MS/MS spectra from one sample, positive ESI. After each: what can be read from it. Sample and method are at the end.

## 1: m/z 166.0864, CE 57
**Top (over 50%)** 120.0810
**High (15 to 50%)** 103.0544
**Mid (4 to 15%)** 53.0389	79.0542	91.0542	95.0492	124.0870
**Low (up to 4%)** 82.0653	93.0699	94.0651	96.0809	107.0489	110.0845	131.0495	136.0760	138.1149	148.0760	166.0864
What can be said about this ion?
[M+H]+, C9H11NO2, NC(Cc1ccccc1)C(=O)O, Phenylalanine [level 2]. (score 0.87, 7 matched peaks). Retention time: 1.0 min.
Fragment ions: m/z 166.0864 precursor | m/z 120.0810 C8H10N+ phenylalanine immonium | m/z 107.0489 C7H7O+ | m/z 103.0544 C8H7+ | m/z 95.0492 C6H7O+ | m/z 93.0699 C7H9+ | m/z 91.0542 C7H7+ benzyl/tropylium | m/z 79.0542 C6H7+ | m/z 53.0389 C4H5+

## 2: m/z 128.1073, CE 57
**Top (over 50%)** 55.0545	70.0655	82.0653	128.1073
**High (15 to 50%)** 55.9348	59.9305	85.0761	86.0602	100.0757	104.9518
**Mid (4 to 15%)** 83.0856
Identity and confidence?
Composition C7H14NO+; not identified further. Estimated probability 1.00. Retention time: 1.1 min.
Fragment ions: m/z 128.1073 precursor | m/z 100.0757 C5H10NO+ | m/z 86.0602 C4H8NO+ | m/z 83.0856 C6H11+ | m/z 82.0653 C5H8N+ | m/z 70.0655 C4H8N+ | m/z 55.0545 C4H7+

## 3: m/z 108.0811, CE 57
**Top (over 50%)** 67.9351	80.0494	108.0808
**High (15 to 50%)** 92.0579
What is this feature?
Composition C7H10N+; not identified further. Estimated probability 0.96. Retention time: 1.1 min.
Fragment ions: m/z 108.0808 precursor | m/z 80.0494 C5H6N+
Structure candidates, most likely first: Benzylamine, NCc1ccccc1 as [M+H]+ (0.13) | 1-ethylpyridin-1-ium, CC[n+]1ccccc1 as [M]+ (0.11) | other (0.76)

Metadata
Study organism: Eggerthella lenta
Acquired on: Thermo Q Exactive HF hybrid Orbitrap
Run details: material: Bacterial culture supernatant; time point: TP3; sample: R_2243_TP3i_2
Data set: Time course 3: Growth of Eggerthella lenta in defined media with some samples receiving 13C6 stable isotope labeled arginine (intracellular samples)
